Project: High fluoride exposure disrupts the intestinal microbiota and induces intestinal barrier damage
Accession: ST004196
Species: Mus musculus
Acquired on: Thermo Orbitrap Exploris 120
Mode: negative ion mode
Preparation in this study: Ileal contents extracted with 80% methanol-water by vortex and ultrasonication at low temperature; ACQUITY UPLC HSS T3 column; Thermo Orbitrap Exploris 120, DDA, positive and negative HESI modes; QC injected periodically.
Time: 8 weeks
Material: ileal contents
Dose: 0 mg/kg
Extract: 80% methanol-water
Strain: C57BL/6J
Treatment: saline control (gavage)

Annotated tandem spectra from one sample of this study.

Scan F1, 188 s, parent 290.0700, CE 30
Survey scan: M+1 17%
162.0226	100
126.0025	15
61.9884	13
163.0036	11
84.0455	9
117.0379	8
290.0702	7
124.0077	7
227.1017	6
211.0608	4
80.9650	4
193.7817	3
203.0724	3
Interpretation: The ion is C11H16NO6S-. This ion alone may not settle the call.
Peaks: m/z 290.0702 C11H16NO6S- precursor; m/z 211.0608 C10H11O5- (CH5NOS lost); m/z 162.0226 C5H8NO3S-; m/z 126.0025 C5H4NOS-; m/z 124.0077 C2H6NO3S-; m/z 117.0379 C5H9OS-; m/z 84.0455 C4H6NO-

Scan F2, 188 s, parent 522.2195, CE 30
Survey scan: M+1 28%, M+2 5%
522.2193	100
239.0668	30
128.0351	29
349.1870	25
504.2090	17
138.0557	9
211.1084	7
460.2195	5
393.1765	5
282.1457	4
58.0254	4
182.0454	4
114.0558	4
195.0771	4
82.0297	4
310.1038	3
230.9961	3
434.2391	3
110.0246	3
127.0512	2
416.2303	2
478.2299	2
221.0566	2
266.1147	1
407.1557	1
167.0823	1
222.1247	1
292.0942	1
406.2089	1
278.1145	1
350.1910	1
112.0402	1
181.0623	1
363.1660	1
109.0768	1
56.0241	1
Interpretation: Likely formula C23H33N5O9 ([M-H]-, ion C23H32N5O9-).
Ranked candidates for C23H33N5O9 [M-H]-: CC(NC(=O)C(CCC(=O)O)NC(=O)C1CCC(=O)N1)C(=O)N1CCCC1C(=O)N1CCCC1C(=O)O (in silico), p=18%; other, p=82%
Peaks: m/z 522.2193 C23H32N5O9- precursor; m/z 504.2090 C23H30N5O8- (H2O lost); m/z 478.2299 C22H32N5O7- (CO2 lost); m/z 460.2195 C22H30N5O6- (CH2O3 lost); m/z 434.2391 C21H32N5O5- (C2O4 lost); m/z 416.2303 C21H30N5O4-; m/z 407.1557 C18H23N4O7-; m/z 393.1765 C18H25N4O6-; m/z 310.1038 C13H16N3O6-; m/z 282.1457 C13H20N3O4-; m/z 266.1147 C12H16N3O4-; m/z 239.0668 C10H11N2O5-; m/z 222.1247 C11H16N3O2-; m/z 221.0566 C10H9N2O4-; m/z 211.1084 C10H15N2O3-; m/z 195.0771 C9H11N2O3-; m/z 182.0454 C8H8NO4-; m/z 167.0823 C8H11N2O2-; m/z 138.0557 C7H8NO2-; m/z 128.0351 C5H6NO3-; m/z 127.0512 C5H7N2O2-; m/z 114.0558 C5H8NO2-; m/z 110.0246 C5H4NO2-; m/z 82.0297 C4H4NO-

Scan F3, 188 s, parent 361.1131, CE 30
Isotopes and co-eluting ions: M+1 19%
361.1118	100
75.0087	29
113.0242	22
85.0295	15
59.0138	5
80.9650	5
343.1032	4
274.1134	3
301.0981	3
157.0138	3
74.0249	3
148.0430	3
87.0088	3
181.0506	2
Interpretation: Best ion formula, uncertain: C15H21O10-.
Peaks: m/z 361.1118 C15H21O10- precursor; m/z 343.1032 C15H19O9- (H2O lost); m/z 181.0506 C9H9O4-; m/z 157.0138 C6H5O5-; m/z 113.0242 C5H5O3-; m/z 87.0088 C3H3O3-; m/z 85.0295 C4H5O2-; m/z 75.0087 C2H3O3-; m/z 59.0138 C2H3O2-

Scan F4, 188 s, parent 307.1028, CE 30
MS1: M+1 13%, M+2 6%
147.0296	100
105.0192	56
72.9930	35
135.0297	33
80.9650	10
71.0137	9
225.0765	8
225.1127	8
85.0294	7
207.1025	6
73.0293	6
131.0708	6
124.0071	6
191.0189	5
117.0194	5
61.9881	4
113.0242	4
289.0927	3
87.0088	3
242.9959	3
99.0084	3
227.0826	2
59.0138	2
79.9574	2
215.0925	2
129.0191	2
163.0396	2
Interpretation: Best ion formula, uncertain: C12H19O9-.
Peaks: m/z 225.0765 C11H13O5- (CH6O4 lost); m/z 191.0189 C6H7O7-; m/z 147.0296 C5H7O5-; m/z 135.0297 C4H7O5-; m/z 131.0708 C6H11O3-; m/z 117.0194 C4H5O4-; m/z 113.0242 C5H5O3-; m/z 105.0192 C3H5O4-; m/z 85.0294 C4H5O2-; m/z 73.0293 C3H5O2-; m/z 72.9930 C2HO3-; m/z 71.0137 C3H3O2-

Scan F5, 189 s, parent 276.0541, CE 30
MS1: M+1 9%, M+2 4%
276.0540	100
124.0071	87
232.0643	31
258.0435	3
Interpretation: Likely formula C10H15NO6S ([M-H]-, ion C10H14NO6S-).
Peaks: m/z 276.0540 C10H14NO6S- precursor; m/z 232.0643 C9H14NO4S- (CO2 lost); m/z 124.0071 C2H6NO3S-

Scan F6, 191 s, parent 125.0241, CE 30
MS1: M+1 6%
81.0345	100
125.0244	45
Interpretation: Likely formula C6H6O3 ([M-H]-, ion C6H5O3-).
Peaks: m/z 125.0244 C6H5O3- precursor; m/z 81.0345 C5H5O- (CO2 lost)

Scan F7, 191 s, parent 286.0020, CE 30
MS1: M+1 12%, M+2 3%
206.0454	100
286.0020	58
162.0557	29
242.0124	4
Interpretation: Likely formula C10H9NO7S ([M-H]-, ion C10H8NO7S-).
Peaks: m/z 286.0020 C10H8NO7S- precursor; m/z 206.0454 C10H8NO4- (SO3 lost); m/z 162.0557 C9H8NO2-

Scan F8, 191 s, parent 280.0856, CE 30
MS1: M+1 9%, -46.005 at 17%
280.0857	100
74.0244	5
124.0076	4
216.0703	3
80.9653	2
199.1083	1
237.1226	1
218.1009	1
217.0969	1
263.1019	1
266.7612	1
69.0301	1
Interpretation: The ion is C10H18NO6S-. Likely class: Carboxylic acids and derivatives. This ion alone may not settle the call.
Peaks: m/z 280.0857 C10H18NO6S- precursor; m/z 216.0703 C9H14NO3S- (CH2O2 + H2O lost); m/z 124.0076 C2H6NO3S-; m/z 80.9653 HO3S-; m/z 74.0244 C2H4NO2-

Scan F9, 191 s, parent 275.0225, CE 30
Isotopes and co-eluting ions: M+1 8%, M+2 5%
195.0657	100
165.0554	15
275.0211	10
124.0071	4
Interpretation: Likely formula C10H12O7S ([M-H]-, ion C10H11O7S-).
Ranked candidates for C10H12O7S [M-H]-: COc1cc(C(=O)CCO)ccc1OS(=O)(=O)O (in silico), p=17%; other, p=83%
Peaks: m/z 275.0211 C10H11O7S- precursor; m/z 195.0657 C10H11O4- (SO3 lost); m/z 165.0554 C9H9O3-

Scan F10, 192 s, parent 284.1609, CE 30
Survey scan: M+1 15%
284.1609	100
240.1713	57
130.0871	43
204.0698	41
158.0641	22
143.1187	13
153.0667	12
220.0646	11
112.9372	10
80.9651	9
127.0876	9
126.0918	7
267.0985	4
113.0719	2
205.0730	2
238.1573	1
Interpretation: Likely formula C13H23N3O4 ([M-H]-, ion C13H22N3O4-).
Ranked candidates for C13H23N3O4 [M-H]-: Pro-Gly-Ile, CCC(C)C(NC(=O)CNC(=O)C1CCCN1)C(=O)O, p=18%; other, p=82%
Peaks: m/z 284.1609 C13H22N3O4- precursor; m/z 240.1713 C12H22N3O2- (CO2 lost); m/z 153.0667 C7H9N2O2-; m/z 143.1187 C7H15N2O-; m/z 130.0871 C6H12NO2-; m/z 127.0876 C6H11N2O-; m/z 126.0918 C7H12NO-; m/z 113.0719 C5H9N2O-

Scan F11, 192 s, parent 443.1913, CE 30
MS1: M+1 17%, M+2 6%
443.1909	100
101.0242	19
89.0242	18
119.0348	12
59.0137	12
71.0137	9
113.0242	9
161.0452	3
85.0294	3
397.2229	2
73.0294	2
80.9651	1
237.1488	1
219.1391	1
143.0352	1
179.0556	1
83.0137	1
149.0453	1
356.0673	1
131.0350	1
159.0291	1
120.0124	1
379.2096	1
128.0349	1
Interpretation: Likely formula C21H32O10 ([M-H]-, ion C21H31O10-). Likely class: Prenol lipids.
Ranked candidates for C21H32O10 [M-H]-: dihydrophaseic acid 4-O-glucoside, CC(C=CC1(O)C2(C)COC1(C)CC(OC1OC(CO)C(O)C(O)C1O)C2)=CC(=O)O, p=10%; other, p=90%
Peaks: m/z 443.1909 C21H31O10- precursor; m/z 237.1488 C14H21O3-; m/z 219.1391 C14H19O2-; m/z 179.0556 C6H11O6-; m/z 161.0452 C6H9O5-; m/z 149.0453 C5H9O5-; m/z 143.0352 C6H7O4-; m/z 131.0350 C5H7O4-; m/z 119.0348 C4H7O4-; m/z 113.0242 C5H5O3-; m/z 101.0242 C4H5O3-; m/z 89.0242 C3H5O3-; m/z 85.0294 C4H5O2-; m/z 83.0137 C4H3O2-; m/z 73.0294 C3H5O2-; m/z 71.0137 C3H3O2-; m/z 59.0137 C2H3O2-

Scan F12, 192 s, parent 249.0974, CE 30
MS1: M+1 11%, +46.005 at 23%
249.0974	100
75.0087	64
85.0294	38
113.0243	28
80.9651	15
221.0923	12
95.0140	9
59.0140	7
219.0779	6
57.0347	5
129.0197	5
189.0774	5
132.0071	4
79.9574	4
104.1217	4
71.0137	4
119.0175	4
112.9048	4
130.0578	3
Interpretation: Likely formula C10H18O7 ([M-H]-, ion C10H17O7-).
Peaks: m/z 249.0974 C10H17O7- precursor; m/z 189.0774 C8H13O5- (C2H4O2 lost); m/z 129.0197 C5H5O4-; m/z 113.0243 C5H5O3-; m/z 95.0140 C5H3O2-; m/z 85.0294 C4H5O2-; m/z 75.0087 C2H3O3-; m/z 71.0137 C3H3O2-; m/z 59.0140 C2H3O2-; m/z 57.0347 C3H5O-

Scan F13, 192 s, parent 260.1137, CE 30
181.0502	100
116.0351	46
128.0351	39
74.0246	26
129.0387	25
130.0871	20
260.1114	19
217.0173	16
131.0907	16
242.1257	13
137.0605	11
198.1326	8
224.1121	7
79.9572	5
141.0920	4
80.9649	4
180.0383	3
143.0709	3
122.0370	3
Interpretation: Likely formula C11H19NO6 ([M-H]-, ion C11H18NO6-).
Ranked candidates for C11H19NO6 [M-H]-: O=C(O)CCCCCC(O)CC(=O)NCC(=O)O (in silico), p=15%; other, p=85%
Peaks: m/z 260.1114 C11H18NO6- precursor; m/z 181.0502 C9H9O4- (C2H9NO2 lost); m/z 137.0605 C8H9O2-; m/z 130.0871 C6H12NO2-; m/z 128.0351 C5H6NO3-; m/z 116.0351 C4H6NO3-; m/z 74.0246 C2H4NO2-

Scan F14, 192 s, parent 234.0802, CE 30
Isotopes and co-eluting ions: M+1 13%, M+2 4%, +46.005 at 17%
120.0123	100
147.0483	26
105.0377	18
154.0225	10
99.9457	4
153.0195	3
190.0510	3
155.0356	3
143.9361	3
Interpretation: Likely formula C9H17NO4S ([M-H]-, ion C9H16NO4S-).
Peaks: m/z 147.0483 C6H11O2S- (C3H5NO2 lost); m/z 120.0123 C3H6NO2S-; m/z 105.0377 C4H9OS-

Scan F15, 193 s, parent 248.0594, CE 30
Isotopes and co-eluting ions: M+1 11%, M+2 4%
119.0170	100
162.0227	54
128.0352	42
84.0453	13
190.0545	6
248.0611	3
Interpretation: The ion is C9H14NO5S-.
Peaks: m/z 248.0611 C9H14NO5S- precursor; m/z 190.0545 C7H12NO3S- (C2H2O2 lost); m/z 162.0227 C5H8NO3S- (C4H6O2 lost); m/z 128.0352 C5H6NO3-; m/z 119.0170 C4H7O2S-; m/z 84.0453 C4H6NO-

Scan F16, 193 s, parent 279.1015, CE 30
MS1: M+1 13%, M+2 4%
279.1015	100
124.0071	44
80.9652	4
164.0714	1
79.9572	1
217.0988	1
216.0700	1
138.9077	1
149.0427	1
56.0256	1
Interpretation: Likely formula C10H20N2O5S ([M-H]-, ion C10H19N2O5S-).
Peaks: m/z 279.1015 C10H19N2O5S- precursor; m/z 124.0071 C2H6NO3S-; m/z 80.9652 HO3S-

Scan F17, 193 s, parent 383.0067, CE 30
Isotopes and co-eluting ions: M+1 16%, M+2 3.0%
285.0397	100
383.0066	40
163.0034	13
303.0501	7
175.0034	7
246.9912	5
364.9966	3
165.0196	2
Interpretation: The ion is C15H11O10S-.
Peaks: m/z 383.0066 C15H11O10S- precursor; m/z 303.0501 C15H11O7- (SO3 lost); m/z 285.0397 C15H9O6- (H2O4S lost); m/z 246.9912 C8H7O7S-

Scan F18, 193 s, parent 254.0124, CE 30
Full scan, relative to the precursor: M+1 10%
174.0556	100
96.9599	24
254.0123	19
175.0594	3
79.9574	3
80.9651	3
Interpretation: Likely formula C10H9NO5S ([M-H]-, ion C10H8NO5S-).
Peaks: m/z 254.0123 C10H8NO5S- precursor; m/z 174.0556 C10H8NO2- (SO3 lost); m/z 96.9599 HO4S-
